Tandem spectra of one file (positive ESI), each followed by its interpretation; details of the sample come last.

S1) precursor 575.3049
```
83.086 15 [C6H11+];
97.102 32 [C7H13+];
107.086 14 [C8H11+];
123.081 11;
125.096 49;
143.070 20 [C7H11O3+];
153.091 18 [C9H13O2+];
175.096 11 [C8H15O4+];
189.112 46 [C9H17O4+];
199.096 17 [C10H15O4+];
213.112 22 [C11H17O4+];
227.128 100 [C12H19O4+];
228.131 16;
241.143 19 [C13H21O4+];
245.138 19 [C12H21O5+];
369.190 12 [C19H29O7+];
387.201 26 [C19H31O8+ (loss of C9H16O4)];
397.222 15 [C21H33O7+ (loss of C7H14O5)];
411.237 14 [C22H35O7+ (loss of C6H12O5)];
415.232 13 [C21H35O8+ (loss of C7H12O4)];
539.282 12;
557.296 12 [C28H45O11+ (loss of H2O)]
```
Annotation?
Composition C28H47O12+; not identified further. Class: Glycerolipids. Confidence 1.00. Elutes at 4.7 min.

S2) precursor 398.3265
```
79.055 2 [C6H7+];
81.070 14 [C6H9+];
83.086 2 [C6H11+];
84.081 8 [C5H10N+];
93.070 2 [C7H9+];
95.086 5 [C7H11+];
97.102 5 [C7H13+];
100.076 4 [C5H10NO+];
107.086 3 [C8H11+];
109.101 5 [C8H13+];
112.076 2 [C6H10NO+];
121.101 2 [C9H13+];
123.117 25 [C9H15+];
124.120 2;
125.096 5;
139.112 2 [C9H15O+];
140.143 31 [C9H18N+];
141.147 3;
189.112 4 [C9H17O4+];
203.127 7 [C10H19O4+ (loss of C13H25N)];
227.127 2 [C12H19O4+ (loss of C11H25N)];
398.326 100 [C23H44NO4+ precursor]
```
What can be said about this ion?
Composition C23H44NO4+; not identified further. Class: Fatty Acyls. Confidence 1.00. Elutes at 4.8 min.

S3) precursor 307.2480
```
81.070 6 [C6H9+];
83.086 6 [C6H11+];
89.060 100 [C4H9O2+];
90.064 5;
93.070 6 [C7H9+];
95.086 8 [C7H11+];
97.102 9 [C7H13+];
107.071 8 [C4H11O3+];
107.086 7 [C8H11+];
109.101 7 [C8H13+ (loss of C8H22O5)];
119.086 5 [C9H11+ (loss of C7H24O5)];
121.101 5 [C9H13+ (loss of C7H22O5)];
125.096 8;
133.086 43 [C6H13O3+ (loss of C10H22O2)];
139.075 5 [C8H11O2+ (loss of C8H24O3)];
151.097 7 [C6H15O4+ (loss of C10H20O)];
177.112 8 [C8H17O4+ (loss of C8H18O)];
195.123 41 [C8H19O5+ (loss of C8H16)];
196.126 5;
245.069 12;
263.080 6;
291.195 11
```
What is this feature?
Likely formula C16H34O5 ([M+H]+, ion C16H35O5+). Class: Organooxygen compounds. Confidence 0.94. Elutes at 4.8 min.
Structure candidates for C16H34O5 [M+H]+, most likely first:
  CCCCCCCCOCCOCCOCCOCCO (0.28)
  not listed (0.72)

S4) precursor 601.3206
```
79.055 12 [C6H7+];
81.070 18 [C6H9+];
83.086 8 [C6H11+];
95.086 18 [C7H11+];
97.102 32 [C7H13+];
107.086 11 [C8H11+];
123.081 57;
125.096 53;
141.091 15 [C8H13O2+];
153.091 26 [C9H13O2+];
171.101 14 [C9H15O3+];
187.096 17 [C9H15O4+];
189.112 55 [C9H17O4+];
227.127 100 [C12H19O4+];
228.131 14;
243.122 9 [C12H19O5+];
395.206 9 [C21H31O7+];
397.222 30 [C21H33O7+];
413.217 44 [C21H33O8+ (loss of C9H16O4)];
414.218 11;
583.311 30 [C30H47O11+ (loss of H2O)];
584.314 13
```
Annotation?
Likely formula C30H48O12 ([M+H]+, ion C30H49O12+). Confidence 0.93. Elutes at 4.8 min.

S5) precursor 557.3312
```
79.055 10 [C6H7+];
81.070 23 [C6H9+];
83.086 28 [C6H11+];
93.070 11 [C7H9+];
95.086 15 [C7H11+];
97.102 68 [C7H13+];
107.086 26 [C8H11+];
109.101 10 [C8H13+];
123.117 27 [C9H15+];
125.096 100;
126.100 9;
135.080 11 [C9H11O+];
140.143 15;
143.106 14 [C8H15O2+];
153.091 22 [C9H13O2+];
171.101 17 [C9H15O3+];
189.112 99 [C9H17O4+];
190.115 10;
227.127 73 [C12H19O4+];
369.227 32 [C20H33O6+ (loss of C9H16O4)];
539.320 24 [C29H47O9+ (loss of H2O)];
557.329 23 [C29H49O10+ precursor]
```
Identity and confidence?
Formula only (level 4): ion C29H49O10+; adduct uncertain. Elutes at 4.8 min.

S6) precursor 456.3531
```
81.070 5 [C6H9+];
83.086 6 [C6H11+];
89.060 100 [C4H9O2+];
90.063 5;
93.070 5 [C7H9+];
95.086 6 [C7H11+];
97.102 5 [C7H13+];
107.086 4 [C8H11+];
109.101 5 [C8H13+];
117.091 5 [C6H13O2+];
121.101 4 [C9H13+];
125.096 5;
133.086 55 [C6H13O3+];
134.089 5;
157.159 5 [C10H21O+];
177.112 16 [C8H17O4+];
201.185 11 [C12H25O2+];
245.210 7 [C14H29O3+];
327.201 8 [C14H31O8+ (loss of C8H19N)];
439.327 17 [C22H47O8+ (loss of NH3)];
440.333 5;
447.347 5
```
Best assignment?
Likely formula C22H46O8 ([M+NH4]+, ion C22H50NO8+). Class: Organooxygen compounds. Confidence 0.99. Elutes at 4.8 min.
Structure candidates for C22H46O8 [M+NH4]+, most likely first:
  CCCCCCCCOCCOCCOCCOCCOCCOCCOCCO (0.50)
  CCCCC(CC)COCCOCCOCCOCCOCCOCCOCCO (0.07)
  not listed (0.43)

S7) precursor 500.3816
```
81.070 5 [C6H9+];
87.045 6 [C4H7O2+];
89.060 100 [C4H9O2+];
93.070 6 [C7H9+];
95.086 8 [C7H11+];
107.087 7;
109.101 6 [C8H13+];
117.091 8 [C6H13O2+];
125.096 10;
133.086 52 [C6H13O3+];
153.091 5 [C9H13O2+];
157.159 5 [C10H21O+];
167.107 8 [C10H15O2+];
177.112 19 [C8H17O4+];
183.101 6 [C10H15O3+];
195.102 11 [C11H15O3+];
201.188 12;
245.215 6;
277.184 5;
295.190 7;
447.347 7;
483.357 12
```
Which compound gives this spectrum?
Likely formula C24H50O9 ([M+NH4]+, ion C24H54NO9+). Class: Organooxygen compounds. Confidence 0.90. Elutes at 4.8 min.
Structure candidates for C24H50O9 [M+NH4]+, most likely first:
  CCCCCCCCOCCOCCOCCOCCOCCOCCOCCOCCO (0.47)
  CCCCC(CC)COCCOCCOCCOCCOCCOCCOCCOCCO (0.05)
  not listed (0.48)

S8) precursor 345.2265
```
81.070 9 [C6H9+];
83.050 14 [C5H7O+];
83.086 8 [C6H11+];
95.086 5 [C7H11+];
97.102 8 [C7H13+];
101.060 74 [C5H9O2+];
102.063 5;
107.086 8 [C8H11+];
111.044 100 [C6H7O2+];
112.048 8;
121.101 7 [C9H13+];
129.055 61 [C6H9O3+];
130.058 5;
147.065 27 [C6H11O4+ (loss of C12H22O2)];
163.148 37 [C12H19+ (loss of C6H14O6)];
164.151 6;
181.158 36 [C12H21O+ (loss of C6H12O5)];
182.162 6;
199.169 33 [C12H23O2+ (loss of C6H10O4)];
200.172 6;
309.205 9 [C18H29O4+ (loss of 2 H2O)];
327.216 5 [C18H31O5+ (loss of H2O)]
```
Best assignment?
Likely formula C18H32O6 ([M+H]+, ion C18H33O6+). Confidence 0.99. Elutes at 4.9 min.
Structure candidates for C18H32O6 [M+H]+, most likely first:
  O=C(O)CCCCCCCCCCCOC(=O)CCCCC(=O)O (in silico) (0.12)
  not listed (0.88)

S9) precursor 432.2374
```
81.070 9 [C6H9+];
83.086 7 [C6H11+];
93.070 6 [C7H9+];
95.086 10 [C7H11+];
97.102 12 [C7H13+];
107.086 20 [C8H11+];
109.101 9 [C8H13+];
111.044 5 [C6H7O2+];
119.086 100 [C9H11+];
120.089 12;
121.101 7 [C9H13+];
125.096 14;
129.055 5 [C6H9O3+];
133.101 5 [C10H13+];
135.080 36 [C9H11O+];
135.117 5 [C10H15+];
147.065 4 [C6H11O4+];
147.117 5 [C11H15+];
189.112 10 [C9H17O4+];
227.127 13 [C12H19O4+];
245.139 7 [C12H21O5+ (loss of C12H13NO)];
415.233 5
```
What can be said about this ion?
Likely formula C24H30O6 ([M+NH4]+, ion C24H34NO6+). Confidence 0.96. Elutes at 4.9 min.
Structure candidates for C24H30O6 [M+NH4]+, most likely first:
  Cc1cc(C)cc(C2OC3COC(c4cc(C)cc(C)c4)OC3C(C(O)CO)O2)c1 (0.07)
  Cc1ccc(C2OC3COC(c4ccc(C)cc4C)OC3C(C(O)CO)O2)c(C)c1 (0.05)
  Cc1ccc(C2OCC(C(O)C(O)C3COC(c4ccc(C)c(C)c4)O3)O2)cc1C (0.04)
  Cc1ccc(C2OCC(C3OC(c4ccc(C)c(C)c4)OC3C(O)CO)O2)cc1C (0.03)
  Cc1cccc(C2OC3COC(c4cccc(C)c4C)OC3C(C(O)CO)O2)c1C (0.03)
  not listed (0.78)

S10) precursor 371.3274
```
81.070 5 [C6H9+];
83.086 3;
93.070 5 [C7H9+];
95.086 5 [C7H11+];
97.102 4;
100.076 5 [C5H10NO+];
101.060 2;
107.086 2;
109.101 5 [C8H13+];
111.044 5 [C6H7O2+];
111.081 2;
121.101 3;
123.117 2;
125.096 3;
128.071 11 [C6H10NO2+];
135.117 2;
184.169 3;
226.216 2;
240.232 5 [C15H30NO+ (loss of C6H13NO2)];
268.263 100 [C17H34NO+ (loss of C4H9NO2)];
269.266 23
```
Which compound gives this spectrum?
Composition C21H43N2O3+; not identified further. Confidence 0.99. Elutes at 5.0 min.

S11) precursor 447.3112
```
81.070 45 [C6H9+];
93.070 32 [C7H9+];
95.086 58 [C7H11+];
97.102 28 [C7H13+];
107.086 44 [C8H11+];
109.101 54 [C8H13+];
119.086 30 [C9H11+];
121.101 46 [C9H13+];
123.117 27 [C9H15+];
125.096 24;
127.112 72 [C8H15O+];
133.101 35 [C10H13+];
135.117 34 [C10H15+];
145.101 36 [C11H13+];
147.117 31 [C11H15+];
159.117 41 [C12H15+];
201.163 28 [C15H21+];
393.279 48 [C27H37O2+ (loss of 3 H2O)];
411.290 69 [C27H39O3+ (loss of 2 H2O)];
412.293 27;
429.301 100 [C27H41O4+ (loss of H2O)];
430.304 47
```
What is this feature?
Tentative composition C27H43O5+. Confidence 0.51. Elutes at 5.0 min.

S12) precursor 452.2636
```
97.102 16 [C7H13+];
125.096 25;
151.075 100 [C9H11O2+];
152.079 11;
171.101 10 [C9H15O3+];
189.112 37 [C9H17O4+];
201.127 9 [C14H17O+];
219.138 8 [C14H19O2+];
229.122 49 [C15H17O2+];
230.125 9;
247.132 85 [C15H19O3+];
248.136 16;
257.153 6 [C17H21O2+ (loss of C7H17NO5)];
303.158 9 [C18H23O4+ (loss of C6H15NO3)];
321.169 38 [C18H25O5+ (loss of C6H13NO2)];
322.172 9;
371.221 9 [C23H31O4+ (loss of CH7NO3)];
381.205 18 [C24H29O4+ (loss of H9NO3)];
399.216 70 [C24H31O5+ (loss of 2 H2O + NH3)];
400.219 24;
417.226 94 [C24H33O6+ (loss of H2O + NH3)];
418.230 31
```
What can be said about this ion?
Likely formula C24H34O7 ([M+NH4]+, ion C24H38NO7+). Confidence 0.99. Elutes at 5.0 min.

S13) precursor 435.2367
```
97.102 15 [C7H13+];
125.096 24;
151.075 100 [C9H11O2+];
152.079 11;
171.101 7 [C9H15O3+];
189.091 6 [C12H13O2+];
189.112 31 [C9H17O4+];
201.127 9 [C14H17O+];
219.138 8 [C14H19O2+];
229.122 46 [C15H17O2+];
230.125 10;
245.117 6 [C15H17O3+ (loss of C9H18O4)];
247.133 57 [C15H19O3+ (loss of C9H16O4)];
248.136 11;
303.159 8 [C18H23O4+ (loss of C6H12O3)];
321.169 26 [C18H25O5+ (loss of C6H10O2)];
371.221 6 [C23H31O4+ (loss of CH2O2 + H2O)];
381.205 13 [C24H29O4+ (loss of 3 H2O)];
399.216 48 [C24H31O5+ (loss of 2 H2O)];
400.219 17;
417.226 33 [C24H33O6+ (loss of H2O)];
418.230 12
```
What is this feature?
Tentative composition C24H35O7+. Confidence 0.84. Elutes at 5.0 min.

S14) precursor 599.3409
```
81.070 32 [C6H9+];
83.086 37 [C6H11+];
89.060 19 [C4H9O2+];
93.070 29 [C7H9+];
95.086 32 [C7H11+];
97.102 62 [C7H13+];
101.060 81 [C5H9O2+];
107.086 43 [C8H11+];
109.101 26 [C8H13+];
111.081 22 [C7H11O+];
121.101 26 [C9H13+];
123.082 24;
125.096 91;
135.118 23;
139.112 20 [C9H15O+];
153.091 38 [C9H13O2+];
189.112 78 [C9H17O4+];
213.112 21 [C11H17O4+];
227.127 100 [C12H19O4+];
397.221 20 [C21H33O7+];
411.237 33 [C22H35O7+ (loss of C9H16O4)];
599.344 34 [C31H51O11+ precursor]
```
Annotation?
Tentative composition C31H51O11+. Another ion of the same compound would help confirm this. Confidence 0.79. Elutes at 5.0 min.

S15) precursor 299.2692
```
81.070 4 [C6H9+];
83.086 4 [C6H11+];
85.102 3;
86.060 3;
95.086 7 [C7H11+];
97.102 4;
99.092 100 [C5H11N2+];
100.076 59 [C5H10NO+ (loss of C12H25NO)];
101.079 3;
104.071 8 [C4H10NO2+ (loss of C13H25N)];
109.101 5 [C8H13+ (loss of C9H22N2O2)];
117.102 22 [C5H13N2O+ (loss of C12H22O)];
123.117 2;
133.101 2;
240.232 45 [C15H30NO+ (loss of C2H5NO)];
241.235 9;
254.247 6 [C16H32NO+ (loss of CH3NO)];
268.263 3;
271.274 18 [C16H35N2O+ (loss of CO)];
272.277 4;
281.258 3;
299.269 11 [C17H35N2O2+ precursor]
```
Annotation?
Likely formula C17H34N2O2 ([M+H]+, ion C17H35N2O2+). Confidence 0.92. Elutes at 5.0 min.
Structure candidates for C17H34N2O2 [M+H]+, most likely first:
  CCCCCCCCCCCC(=O)NCCCN(C)C=O (in silico) (0.08)
  CCCCCCCCCCCC(=O)NCCCCNC=O (in silico) (0.03)
  not listed (0.89)

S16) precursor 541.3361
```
79.055 14 [C6H7+];
81.070 22 [C6H9+];
83.086 22 [C6H11+];
89.060 15 [C4H9O2+];
93.070 15 [C7H9+];
95.086 18 [C7H11+];
97.102 65 [C7H13+];
107.086 32 [C8H11+];
109.101 74 [C8H13+];
125.096 100;
143.107 14 [C8H15O2+];
153.091 19 [C9H13O2+];
155.107 12 [C9H15O2+];
171.102 16 [C9H15O3+];
173.117 19 [C9H17O3+];
189.112 90 [C9H17O4+];
227.127 62 [C12H19O4+];
353.232 21 [C20H33O5+ (loss of C9H16O4)];
369.227 54 [C20H33O6+ (loss of C9H16O3)];
370.231 14;
399.237 39 [C21H35O7+ (loss of C8H14O2)];
541.337 35 [C29H49O9+ precursor]
```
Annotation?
The ion is best explained as C29H49O9+. Elutes at 5.0 min.

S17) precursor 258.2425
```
76.076 100 [C3H10NO+ (loss of C12H22O)];
77.080 4;
81.070 2 [C6H9+ (loss of C9H23NO2)];
85.102 4 [C6H13+ (loss of C9H19NO2)];
95.086 6 [C7H11+ (loss of C8H21NO2)];
109.101 4 [C8H13+ (loss of C7H19NO2)];
183.174 2 [C12H23O+ (loss of C3H9NO)];
240.232 20 [C15H30NO+ (loss of H2O)];
241.216 5 [C15H29O2+ (loss of NH3)];
241.236 4;
258.242 22 [C15H32NO2+ precursor]
```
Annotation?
Level 2: Lauric isopropanolamide | C15H31NO2 | [M+H]+ | CCCCCCCCCCCC(=O)NCC(C)O Chain isomers are possible. Compound class: Fatty Acyls. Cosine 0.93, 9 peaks. Elutes at 5.1 min.

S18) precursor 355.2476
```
81.070 29 [C6H9+];
83.086 100 [C6H11+];
93.070 17 [C7H9+];
95.086 31 [C7H11+];
97.065 10 [C6H9O+];
97.102 20 [C7H13+];
107.086 17 [C8H11+];
109.101 23 [C8H13+];
111.081 61 [C7H11O+];
121.101 23 [C9H13+];
123.117 9 [C9H15+];
125.096 15;
129.091 14 [C7H13O2+];
135.117 14 [C10H15+];
139.075 26 [C8H11O2+];
139.112 14 [C9H15O+];
157.086 25 [C8H13O3+ (loss of C12H22O2)];
163.148 13 [C12H19+ (loss of C8H16O5)];
175.096 86 [C8H15O4+ (loss of C12H20O)];
176.100 10;
203.127 11 [C10H19O4+ (loss of C10H16O)];
321.242 8
```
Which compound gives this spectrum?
Composition C20H35O5+; not identified further. Confidence 0.98. Elutes at 5.1 min.

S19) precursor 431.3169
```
81.070 77 [C6H9+];
83.086 41 [C6H11+];
93.070 61 [C7H9+];
95.086 100 [C7H11+];
97.102 49;
107.086 70 [C8H11+];
109.101 89 [C8H13+];
119.086 59 [C9H11+];
121.101 72 [C9H13+];
123.117 38 [C9H15+];
125.096 55;
127.112 90;
133.101 66 [C10H13+];
135.117 60 [C10H15+];
145.101 56 [C11H13+];
147.117 57 [C11H15+];
159.117 58 [C12H15+];
161.132 39 [C12H17+];
199.148 38;
377.283 37 [C27H37O+ (loss of 3 H2O)];
395.295 89 [C27H39O2+ (loss of 2 H2O)];
413.307 58
```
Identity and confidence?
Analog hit: Deoxycholic acid | CC(CCC(=O)O)C1CCC2C3CCC4CC(O)CCC4(C)C3CC(O)C12C | [M+H-H2O]+ | delta +56.0262 | +C3H4O. (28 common, 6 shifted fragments) That gives C27H43O4+. The formula is firmer than the structure. Elutes at 5.1 min.

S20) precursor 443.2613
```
81.070 67 [C6H9+];
83.086 52 [C6H11+];
90.092 35;
93.070 48 [C7H9+];
95.086 76 [C7H11+];
97.065 36 [C6H9O+];
97.102 87 [C7H13+];
101.060 40 [C5H9O2+];
107.086 72 [C8H11+];
109.101 71 [C8H13+];
111.044 48 [C6H7O2+];
121.101 54 [C9H13+];
125.096 84;
133.101 36 [C10H13+];
135.117 100 [C10H15+];
147.119 33;
153.127 41 [C10H17O+];
189.115 50;
200.128 46;
217.146 40;
227.131 32;
426.322 62
```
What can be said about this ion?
Composition C23H39O8+; not identified further. Confidence 0.99. Elutes at 5.1 min.

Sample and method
Listed for the study as a whole: Homo sapiens, environmental samples
Instrument: Orbitrap (Q-Exactive)
Study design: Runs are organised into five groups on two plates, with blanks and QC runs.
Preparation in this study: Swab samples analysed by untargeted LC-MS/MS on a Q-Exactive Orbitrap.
Material: swab
